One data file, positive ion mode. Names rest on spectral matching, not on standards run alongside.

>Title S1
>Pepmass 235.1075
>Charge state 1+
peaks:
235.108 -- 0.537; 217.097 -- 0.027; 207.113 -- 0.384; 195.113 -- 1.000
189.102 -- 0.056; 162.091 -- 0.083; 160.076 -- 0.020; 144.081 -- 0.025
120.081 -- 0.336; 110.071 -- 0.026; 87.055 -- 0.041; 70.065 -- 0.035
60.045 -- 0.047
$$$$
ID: Ion formula C12H15N2O3+; adduct and structure open. RT 3.4 min.
Peaks:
  60.045 C2H6NO+
  87.055 C3H7N2O+
  120.081 C8H10N+
  162.091 C10H12NO+ (loss of C2H3NO2)
  189.102 C11H13N2O+ (loss of CH2O2)
  207.113 C11H15N2O2+ (loss of CO)
  235.108 C12H15N2O3+ precursor
Candidates, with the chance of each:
  CYCLO(-PHE-SER), O=C1NC(Cc2ccccc2)C(=O)NC1CO as [M+H]+ (38%)
  Ser-phe, NC(CO)C(=O)NC(Cc1ccccc1)C(=O)O as [M+H-H2O]+ (6%)
  other (56%)

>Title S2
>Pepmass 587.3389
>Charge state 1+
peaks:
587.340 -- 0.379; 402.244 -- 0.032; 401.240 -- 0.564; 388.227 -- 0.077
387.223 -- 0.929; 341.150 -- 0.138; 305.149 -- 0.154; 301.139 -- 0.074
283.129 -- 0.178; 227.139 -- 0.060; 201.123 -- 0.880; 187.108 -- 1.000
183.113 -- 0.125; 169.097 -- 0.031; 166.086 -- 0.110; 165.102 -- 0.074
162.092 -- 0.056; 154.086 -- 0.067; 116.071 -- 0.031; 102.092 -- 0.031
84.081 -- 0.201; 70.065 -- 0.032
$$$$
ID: Putatively desmethylenylnocardamine (C26H46N6O9, [M+H]+): O=C1CCC(=O)N(O)CCCCCNC(=O)CCC(=O)N(O)CCCCNC(=O)CCC(=O)N(O)CCCCCN1. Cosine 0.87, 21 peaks. RT 3.9 min.
Peaks:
  70.065 C4H8N+
  84.081 C5H10N+
  102.092 C5H12NO+
  154.086 C8H12NO2+
  165.102 C9H13N2O+
  166.086 C9H12NO2+
  169.097 C8H13N2O2+
  183.113 C9H15N2O2+
  187.108 C8H15N2O3+
  201.123 C9H17N2O3+
  283.129 C13H19N2O5+
  301.139 C13H21N2O6+
  387.223 C17H31N4O6+
  401.240 C18H33N4O6+
  587.340 C26H47N6O9+ precursor

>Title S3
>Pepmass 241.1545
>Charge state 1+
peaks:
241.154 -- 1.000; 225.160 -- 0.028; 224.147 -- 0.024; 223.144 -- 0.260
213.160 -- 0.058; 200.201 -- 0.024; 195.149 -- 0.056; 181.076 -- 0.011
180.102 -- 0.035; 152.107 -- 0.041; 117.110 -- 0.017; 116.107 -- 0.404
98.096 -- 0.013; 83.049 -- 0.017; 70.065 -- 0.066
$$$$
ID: Likely formula C12H20N2O3 ([M+H]+, ion C12H21N2O3+). Class: Carboxylic acids and derivatives. RT 3.9 min.
Peaks:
  70.065 C4H8N+
  83.049 C5H7O+
  116.107 C6H14NO+
  152.107 C9H14NO+ (loss of C3H7NO2)
  180.102 C10H14NO2+ (loss of C2H7NO)
  195.149 C11H19N2O+ (loss of CH2O2)
  213.160 C11H21N2O2+ (loss of CO)
  223.144 C12H19N2O2+ (loss of H2O)
  241.154 C12H21N2O3+ precursor

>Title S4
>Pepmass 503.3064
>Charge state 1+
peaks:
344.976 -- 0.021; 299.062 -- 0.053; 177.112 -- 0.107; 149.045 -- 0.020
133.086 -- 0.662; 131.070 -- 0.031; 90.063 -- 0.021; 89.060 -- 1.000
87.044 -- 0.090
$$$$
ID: C22H46O12, seen as [M+H]+. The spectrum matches undecaethylene glycol, O(CCOCCOCCOCCO)CCOCCOCCOCCOCCOCCOCCO (MSI level 2). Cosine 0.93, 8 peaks. RT 3.6 min.
Peaks:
  87.044 C4H7O2+
  89.060 C4H9O2+ (*CCOCCO)
  131.070 C6H11O3+
  133.086 C6H13O3+ (*CCOCCOCCO)
  177.112 C8H17O4+ (*CCOCCOCCOCCO)

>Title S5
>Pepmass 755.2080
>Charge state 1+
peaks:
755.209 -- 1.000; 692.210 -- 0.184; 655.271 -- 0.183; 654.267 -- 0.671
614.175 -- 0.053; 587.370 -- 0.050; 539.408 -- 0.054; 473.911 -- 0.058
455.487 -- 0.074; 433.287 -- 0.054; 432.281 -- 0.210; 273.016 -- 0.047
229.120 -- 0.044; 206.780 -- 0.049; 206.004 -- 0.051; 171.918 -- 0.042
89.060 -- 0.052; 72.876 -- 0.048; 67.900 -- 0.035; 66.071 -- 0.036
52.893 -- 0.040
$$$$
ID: Not annotated. RT 3.4 min.

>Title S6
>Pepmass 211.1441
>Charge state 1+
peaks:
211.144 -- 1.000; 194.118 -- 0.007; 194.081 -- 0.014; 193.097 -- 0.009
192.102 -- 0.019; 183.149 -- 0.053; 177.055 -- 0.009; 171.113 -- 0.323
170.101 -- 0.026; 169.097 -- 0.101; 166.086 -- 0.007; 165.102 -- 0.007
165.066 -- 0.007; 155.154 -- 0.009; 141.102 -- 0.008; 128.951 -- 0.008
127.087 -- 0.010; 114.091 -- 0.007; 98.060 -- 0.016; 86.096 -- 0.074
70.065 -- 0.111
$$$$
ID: Ion formula C11H19N2O2+; adduct and structure open. Class: Carboxylic acids and derivatives. RT 3.7 min.
Peaks:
  70.065 C4H8N+
  86.096 C5H12N+
  98.060 C5H8NO+
  169.097 C8H13N2O2+ (loss of C3H6)
  171.113 C8H15N2O2+ (loss of C3H4)
  183.149 C10H19N2O+ (loss of CO)
  211.144 C11H19N2O2+ precursor

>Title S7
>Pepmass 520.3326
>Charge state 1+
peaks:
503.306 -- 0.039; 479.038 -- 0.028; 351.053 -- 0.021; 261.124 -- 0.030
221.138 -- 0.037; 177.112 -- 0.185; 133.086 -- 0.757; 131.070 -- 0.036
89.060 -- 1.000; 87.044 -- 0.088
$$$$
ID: undecaethylene glycol, C22H46O12, [M+NH4]+, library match (level 2). SMILES OCCOCCOCCOCCOCCOCCOCCOCCOCCOCCOCCO. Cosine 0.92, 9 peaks. RT 3.6 min.
Peaks:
  87.044 C4H7O2+
  89.060 C4H9O2+ (*CCOCCO)
  131.070 C6H11O3+
  133.086 C6H13O3+ (*CCOCCOCCO)
  177.112 C8H17O4+ (*CCOCCOCCOCCO)
  221.138 C10H21O5+ (*CCOCCOCCOCCOCCO)
  503.306 C22H47O12+ (loss of NH3)

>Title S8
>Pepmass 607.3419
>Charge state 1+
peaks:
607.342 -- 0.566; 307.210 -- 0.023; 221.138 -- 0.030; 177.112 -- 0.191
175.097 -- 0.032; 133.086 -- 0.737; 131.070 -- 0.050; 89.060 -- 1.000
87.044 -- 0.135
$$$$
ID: C27H48N6O8, seen as [M+Na]+. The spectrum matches dehydroxynocardamine, O=C1CCC(=O)NCCCCCN(O)C(=O)CCC(=O)NCCCCCN(O)C(=O)CCC(=O)NCCCCCN1 (MSI level 2). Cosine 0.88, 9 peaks. RT 4.1 min.
Peaks:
  87.044 C4H7O2+
  131.070 C6H11O3+
  175.097 C8H15O4+
  607.342 C27H48N6NaO8+ precursor

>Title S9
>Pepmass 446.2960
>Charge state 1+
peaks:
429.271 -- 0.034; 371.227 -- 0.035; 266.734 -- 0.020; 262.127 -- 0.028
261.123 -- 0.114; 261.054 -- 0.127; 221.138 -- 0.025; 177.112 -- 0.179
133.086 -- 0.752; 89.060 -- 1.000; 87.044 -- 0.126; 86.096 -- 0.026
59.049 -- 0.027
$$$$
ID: Likely formula C19H40O10 ([M+NH4]+, ion C19H44NO10+). Class: Organooxygen compounds. RT 3.8 min.
Peaks:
  87.044 C4H7O2+
  89.060 C4H9O2+
  133.086 C6H13O3+
  177.112 C8H17O4+
Candidates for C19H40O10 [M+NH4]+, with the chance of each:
  CC(O)COCCOCCOCCOCCOCCOCCOCCOCCO (27%)
  CC(CO)OCCOCCOCCOCCOCCOCCOCCOCCO (in silico) (9%)
  nonaethylene glycol monomethyl ether, COCCOCCOCCOCCOCCOCCOCCOCCOCCO (7%)
  OCCCOCCOCCOCCOCCOCCOCCOCCOCCO (in silico) (4%)
  other (53%)

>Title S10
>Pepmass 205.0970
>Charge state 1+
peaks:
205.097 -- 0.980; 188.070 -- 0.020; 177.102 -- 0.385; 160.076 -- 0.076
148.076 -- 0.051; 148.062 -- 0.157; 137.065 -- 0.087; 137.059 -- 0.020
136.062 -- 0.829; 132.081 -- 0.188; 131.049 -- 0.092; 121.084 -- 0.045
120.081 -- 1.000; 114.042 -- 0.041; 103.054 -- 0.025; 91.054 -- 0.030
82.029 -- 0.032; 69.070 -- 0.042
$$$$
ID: Ion formula C11H13N2O2+; adduct and structure open. Possibly formed in the source. RT 3.7 min.
Peaks:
  69.070 C5H9+
  120.081 C8H10N+ (loss of C3H3NO2)
  131.049 C9H7O+ (loss of C2H6N2O)
  132.081 C9H10N+ (loss of C2H3NO2)
  148.076 C9H10NO+ (loss of C2H3NO)
  160.076 C10H10NO+ (loss of CH3NO)
  177.102 C10H13N2O+ (loss of CO)
  205.097 C11H13N2O2+ precursor

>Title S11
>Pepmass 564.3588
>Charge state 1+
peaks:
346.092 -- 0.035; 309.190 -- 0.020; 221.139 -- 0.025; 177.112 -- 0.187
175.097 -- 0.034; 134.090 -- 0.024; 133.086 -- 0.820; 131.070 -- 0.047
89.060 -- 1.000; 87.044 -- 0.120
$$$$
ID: Putatively dodecaethylene glycol (C24H50O13, [M+NH4]+): OCCOCCOCCOCCOCCOCCOCCOCCOCCOCCOCCOCCO. RT 3.8 min.
Peaks:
  87.044 C4H7O2+
  89.060 C4H9O2+ (*CCOCCO)
  131.070 C6H11O3+
  133.086 C6H13O3+ (*CCOCCOCCO)
  175.097 C8H15O4+
  177.112 C8H17O4+ (*CCOCCOCCOCCO)
  221.139 C10H21O5+ (*CCOCCOCCOCCOCCO)
  309.190 C14H29O7+ (*CCOCCOCCOCCOCCOCCOCCO)

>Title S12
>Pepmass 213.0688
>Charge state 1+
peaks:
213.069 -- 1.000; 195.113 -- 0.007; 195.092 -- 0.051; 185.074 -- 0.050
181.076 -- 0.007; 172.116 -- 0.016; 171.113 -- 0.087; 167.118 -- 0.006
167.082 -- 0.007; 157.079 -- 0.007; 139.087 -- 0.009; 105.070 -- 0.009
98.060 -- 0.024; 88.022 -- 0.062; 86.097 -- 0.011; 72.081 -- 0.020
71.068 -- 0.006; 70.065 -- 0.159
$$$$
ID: Likely formula C9H12N2O2S ([M+H]+, ion C9H13N2O2S+). RT 3.9 min.
Peaks:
  70.065 C4H8N+
  72.081 C4H10N+
  88.022 C3H6NS+
  98.060 C5H8NO+
  105.070 C8H9+
  139.087 C7H11N2O+ (loss of C2H2OS)
  157.079 C7H13N2S+ (loss of C2O2)
  167.082 C8H11N2O2+ (loss of CH2S)
  185.074 C8H13N2OS+ (loss of CO)
  213.069 C9H13N2O2S+ precursor
Candidates, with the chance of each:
  5-thia-1,7-diazatricyclo[7.3.0.03,7]dodecane-2,8-dione, O=C1C2CSCN2C(=O)C2CCCN12 as [M+H]+ (46%)
  O=C(O)C1CCCN1C(=O)C1CSCN1 as [M+H-H2O]+ (4%)
  other (50%)

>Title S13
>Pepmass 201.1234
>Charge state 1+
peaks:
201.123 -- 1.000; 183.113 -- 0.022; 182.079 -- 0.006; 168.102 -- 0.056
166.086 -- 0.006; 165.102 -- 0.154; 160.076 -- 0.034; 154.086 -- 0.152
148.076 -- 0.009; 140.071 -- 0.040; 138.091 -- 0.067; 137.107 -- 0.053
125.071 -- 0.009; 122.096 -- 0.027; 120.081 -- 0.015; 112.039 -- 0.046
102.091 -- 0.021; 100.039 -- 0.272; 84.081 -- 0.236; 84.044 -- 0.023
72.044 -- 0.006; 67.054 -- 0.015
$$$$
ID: Ion formula C9H17N2O3+; adduct and structure open. Possibly formed in the source. RT 4.1 min.
Peaks:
  67.054 C5H7+
  84.044 C4H6NO+
  84.081 C5H10N+
  100.039 C4H6NO2+
  102.091 C5H12NO+ (loss of C4H5NO2)
  112.039 C5H6NO2+ (loss of C4H11NO)
  120.081 C8H10N+ (loss of CH7NO3)
  122.096 C8H12N+ (loss of CH5NO3)
  137.107 C8H13N2+ (loss of CH2O2 + H2O)
  138.091 C8H12NO+ (loss of CH5NO2)
  140.071 C7H10NO2+ (loss of C2H7NO)
  154.086 C8H12NO2+ (loss of CH5NO)
  165.102 C9H13N2O+ (loss of 2 H2O)
  183.113 C9H15N2O2+ (loss of H2O)
  201.123 C9H17N2O3+ precursor

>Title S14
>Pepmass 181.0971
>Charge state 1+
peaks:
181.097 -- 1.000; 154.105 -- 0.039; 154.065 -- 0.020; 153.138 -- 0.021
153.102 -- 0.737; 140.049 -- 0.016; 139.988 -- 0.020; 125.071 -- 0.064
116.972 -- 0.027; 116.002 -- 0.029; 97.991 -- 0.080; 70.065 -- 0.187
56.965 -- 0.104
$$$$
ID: Ion formula C9H13N2O2+; adduct and structure open. RT 3.4 min.
Peaks:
  70.065 C4H8N+
  125.071 C6H9N2O+ (loss of C3H4O)
  153.102 C8H13N2O+ (loss of CO)
  181.097 C9H13N2O2+ precursor

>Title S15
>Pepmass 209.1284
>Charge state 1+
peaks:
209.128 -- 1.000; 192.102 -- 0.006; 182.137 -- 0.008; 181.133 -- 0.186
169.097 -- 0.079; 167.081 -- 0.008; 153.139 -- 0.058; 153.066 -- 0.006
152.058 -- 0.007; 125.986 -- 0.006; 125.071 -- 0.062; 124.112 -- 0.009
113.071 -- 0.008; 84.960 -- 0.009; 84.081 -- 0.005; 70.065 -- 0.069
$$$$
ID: Ion formula C11H17N2O2+; adduct and structure open. RT 3.9 min.
Peaks:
  70.065 C4H8N+
  113.071 C5H9N2O+ (loss of C6H8O)
  124.112 C8H14N+ (loss of C3H3NO2)
  125.071 C6H9N2O+ (loss of C5H8O)
  153.139 C9H17N2+ (loss of C2O2)
  167.081 C8H11N2O2+ (loss of C3H6)
  169.097 C8H13N2O2+ (loss of C3H4)
  181.133 C10H17N2O+ (loss of CO)
  209.128 C11H17N2O2+ precursor

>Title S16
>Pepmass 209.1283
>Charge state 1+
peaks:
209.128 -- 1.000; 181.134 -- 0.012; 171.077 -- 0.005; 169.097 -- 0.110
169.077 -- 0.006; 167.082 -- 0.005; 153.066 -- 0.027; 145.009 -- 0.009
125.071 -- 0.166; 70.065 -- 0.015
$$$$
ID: Ion formula C11H17N2O2+; adduct and structure open. RT 3.4 min.
Peaks:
  70.065 C4H8N+
  125.071 C6H9N2O+ (loss of C5H8O)
  153.066 C7H9N2O2+ (loss of C4H8)
  169.097 C8H13N2O2+ (loss of C3H4)
  181.134 C10H17N2O+ (loss of CO)
  209.128 C11H17N2O2+ precursor

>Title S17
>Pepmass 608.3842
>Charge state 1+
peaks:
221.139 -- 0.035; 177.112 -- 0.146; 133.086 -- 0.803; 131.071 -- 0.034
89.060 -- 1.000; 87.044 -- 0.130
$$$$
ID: Formula C26H54O14, ion [M+NH4]+. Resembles HO-PEG13-OH (OCCOCCOCCOCCOCCOCCOCCOCCOCCOCCOCCOCCOCCO) but not peak for peak; possibly an isomer. RT 4.0 min.
Peaks:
  87.044 C4H7O2+
  89.060 C4H9O2+
  133.086 C6H13O3+
  177.112 C8H17O4+
  221.139 C10H21O5+

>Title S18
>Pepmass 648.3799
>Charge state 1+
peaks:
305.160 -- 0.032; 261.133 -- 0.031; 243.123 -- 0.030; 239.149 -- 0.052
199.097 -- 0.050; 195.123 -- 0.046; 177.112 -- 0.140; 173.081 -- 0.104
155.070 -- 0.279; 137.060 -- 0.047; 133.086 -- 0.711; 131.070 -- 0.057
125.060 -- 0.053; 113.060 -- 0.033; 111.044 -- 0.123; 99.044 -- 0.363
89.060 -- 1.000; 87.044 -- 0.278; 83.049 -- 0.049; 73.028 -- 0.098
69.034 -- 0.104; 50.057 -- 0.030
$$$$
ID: Likely formula C28H54O15 ([M+NH4]+, ion C28H58NO15+). RT 4.1 min.
Peaks:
  69.034 C4H5O+
  73.028 C3H5O2+
  83.049 C5H7O+
  87.044 C4H7O2+
  89.060 C4H9O2+
  99.044 C5H7O2+
  111.044 C6H7O2+
  125.060 C7H9O2+
  131.070 C6H11O3+
  133.086 C6H13O3+
  137.060 C8H9O2+
  155.070 C8H11O3+
  173.081 C8H13O4+
  177.112 C8H17O4+
  195.123 C8H19O5+
  199.097 C10H15O4+
  239.149 C10H23O6+
Candidates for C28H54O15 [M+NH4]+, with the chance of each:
  OCCOCCOCCOCCOCCOCCOC1COC2C(OCCOCCOCCOCCOCCO)COC12 (in silico) (14%)
  other (86%)

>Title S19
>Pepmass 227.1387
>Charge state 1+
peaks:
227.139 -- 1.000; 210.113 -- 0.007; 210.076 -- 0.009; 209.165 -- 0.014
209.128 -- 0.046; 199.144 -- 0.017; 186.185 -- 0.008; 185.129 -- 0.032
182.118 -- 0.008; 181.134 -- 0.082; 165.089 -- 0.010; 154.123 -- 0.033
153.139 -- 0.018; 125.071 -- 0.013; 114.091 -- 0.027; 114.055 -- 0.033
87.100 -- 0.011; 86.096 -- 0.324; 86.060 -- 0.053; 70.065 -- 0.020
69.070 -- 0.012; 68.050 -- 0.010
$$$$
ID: Likely formula C11H18N2O3 ([M+H]+, ion C11H19N2O3+). Class: Carboxylic acids and derivatives. RT 3.7 min.
Peaks:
  70.065 C4H8N+
  86.060 C4H8NO+
  86.096 C5H12N+
  114.055 C5H8NO2+
  114.091 C6H12NO+
  125.071 C6H9N2O+
  153.139 C9H17N2+ (loss of C2H2O3)
  154.123 C9H16NO+ (loss of C2H3NO2)
  181.134 C10H17N2O+ (loss of CH2O2)
  185.129 C9H17N2O2+ (loss of C2H2O)
  199.144 C10H19N2O2+ (loss of CO)
  209.128 C11H17N2O2+ (loss of H2O)
  227.139 C11H19N2O3+ precursor
Candidates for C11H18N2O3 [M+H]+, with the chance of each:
  CC(C)CC1NC(=O)C2C(O)CCN2C1=O (27%)
  cyclo(L-Leu-L-4-Hyp), CC(C)CC1NC(=O)C2CC(O)CN2C1=O (12%)
  cyclo(2-Hydroxy-Pro-Leu), CC(C)CC1NC(=O)C2(O)CCCN2C1=O (9%)
  CCC(C)C1NC(=O)C2C(O)CCN2C1=O (6%)
  CC(C)CC1N=C(O)C2CCC(O)N2C1=O (6%)
  other (40%)

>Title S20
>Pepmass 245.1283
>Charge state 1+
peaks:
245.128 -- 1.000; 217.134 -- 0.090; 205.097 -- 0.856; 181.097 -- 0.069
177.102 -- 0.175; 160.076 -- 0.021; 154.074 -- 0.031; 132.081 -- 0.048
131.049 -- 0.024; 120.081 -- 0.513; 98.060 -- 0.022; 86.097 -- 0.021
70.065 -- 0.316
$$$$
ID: Ion formula C14H17N2O2+; adduct and structure open. RT 3.8 min.
Peaks:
  70.065 C4H8N+
  120.081 C8H10N+
  132.081 C9H10N+
  177.102 C10H13N2O+ (loss of C4H4O)
  181.097 C9H13N2O2+ (loss of C5H4)
  205.097 C11H13N2O2+ (loss of C3H4)
  217.134 C13H17N2O+ (loss of CO)
  245.128 C14H17N2O2+ precursor

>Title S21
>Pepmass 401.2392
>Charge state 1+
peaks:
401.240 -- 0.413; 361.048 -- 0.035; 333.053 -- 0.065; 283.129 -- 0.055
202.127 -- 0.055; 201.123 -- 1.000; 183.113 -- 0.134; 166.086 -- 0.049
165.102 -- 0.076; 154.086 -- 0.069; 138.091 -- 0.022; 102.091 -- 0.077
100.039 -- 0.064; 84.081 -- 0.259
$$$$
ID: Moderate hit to Bisucaberin, O=C1CCC(=O)N(O)CCCCCNC(=O)CCC(=O)N(O)CCCCCN1; C18H32N4O6 as [M+H]+. The formula is firmer than the structure. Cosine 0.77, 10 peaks. RT 3.7 min.
Peaks:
  100.039 C4H6NO2+
  138.091 C8H12NO+
  154.086 C8H12NO2+
  165.102 C9H13N2O+
  166.086 C9H12NO2+
  183.113 C9H15N2O2+
  201.123 C9H17N2O3+
  283.129 C13H19N2O5+
  401.240 C18H33N4O6+ precursor

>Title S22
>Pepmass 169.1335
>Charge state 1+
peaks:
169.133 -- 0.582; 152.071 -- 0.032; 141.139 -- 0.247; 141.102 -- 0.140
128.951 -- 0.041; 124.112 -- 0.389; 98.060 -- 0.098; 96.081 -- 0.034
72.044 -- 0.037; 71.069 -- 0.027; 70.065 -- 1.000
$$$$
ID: Ion formula C9H17N2O+; adduct and structure open. RT 3.5 min.
Peaks:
  70.065 C4H8N+ (loss of C5H9NO)
  98.060 C5H8NO+ (loss of C4H9N)
  124.112 C8H14N+ (loss of CH3NO)
  141.102 C7H13N2O+ (loss of C2H4)
  141.139 C8H17N2+ (loss of CO)
  169.133 C9H17N2O+ precursor
Candidates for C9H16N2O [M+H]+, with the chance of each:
  3-pyrrolidin-1-ylpiperidin-2-one, O=C1NCCCC1N1CCCC1 (6%)
  pyrrolidin-1-yl(pyrrolidin-2-yl)methanone, O=C(C1CCCN1)N1CCCC1 (4%)
  other (90%)

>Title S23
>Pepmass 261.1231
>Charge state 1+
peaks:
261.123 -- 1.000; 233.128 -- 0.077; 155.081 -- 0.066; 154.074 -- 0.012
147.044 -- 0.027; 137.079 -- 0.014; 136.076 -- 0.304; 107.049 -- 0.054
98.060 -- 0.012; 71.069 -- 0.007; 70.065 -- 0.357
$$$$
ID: C14H16N2O3, seen as [M+H]+. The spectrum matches cyclo(tyrosyl-prolyl), c1(O)ccc(CC2NC(=O)C3CCCN3C2=O)cc1 (MSI level 2). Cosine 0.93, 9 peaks. RT 3.8 min.
Peaks:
  70.065 C4H8N+ pyrrolinium (proline/pyrrolidine immonium)
  98.060 C5H8NO+
  107.049 C7H7O+ hydroxybenzyl
  136.076 C8H10NO+ tyrosine immonium
  147.044 C9H7O2+
  155.081 C7H11N2O2+ (*C1NC(=O)C2CCCN2C1=O)
  233.128 C13H17N2O2+ (loss of CO)
  261.123 C14H17N2O3+ precursor

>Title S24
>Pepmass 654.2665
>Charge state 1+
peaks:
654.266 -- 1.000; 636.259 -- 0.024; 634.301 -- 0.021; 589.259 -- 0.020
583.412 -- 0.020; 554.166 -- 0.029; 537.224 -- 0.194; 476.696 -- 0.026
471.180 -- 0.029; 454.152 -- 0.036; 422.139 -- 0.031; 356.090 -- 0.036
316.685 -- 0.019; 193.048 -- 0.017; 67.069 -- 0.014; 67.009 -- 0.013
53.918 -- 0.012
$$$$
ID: Best formula C31H36FN7O8 as [M+H]+; not identified further. RT 3.6 min.
Peaks:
  454.152 C22H21FN5O5+
  554.166 C26H25FN5O8+
  636.259 C31H35FN7O7+ (loss of H2O)
  654.266 C31H37FN7O8+ precursor

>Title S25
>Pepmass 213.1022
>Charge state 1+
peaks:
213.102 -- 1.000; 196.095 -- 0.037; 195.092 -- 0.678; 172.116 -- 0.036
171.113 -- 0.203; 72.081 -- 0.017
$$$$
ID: Likely formula C13H12N2O ([M+H]+, ion C13H13N2O+). RT 3.3 min.
Peaks:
  195.092 C13H11N2+ (loss of H2O)
  213.102 C13H13N2O+ precursor
Candidates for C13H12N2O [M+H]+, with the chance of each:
  Cordysinin C, CC(O)c1nccc2c1[nH]c1ccccc12 (7%)
  2-(9H-beta-Carbolin-1-yl)ethanol, OCCc1nccc2c1[nH]c1ccccc12 (4%)
  other (89%)

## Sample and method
Source: Micromonospora chokoriensis
Acquired on: Q Exactive
Study design: Micromonospora chokoriensis strains were grown on A1 agar and extracted to look for desferrioxamine and ferrioxamine siderophores.
Medium: A1 agar
Extract: Bligh and Dyer extraction, lower layer, methanol reconstituted
Method: Q Exactive
Study: Micromonospora DesFerrioxamines
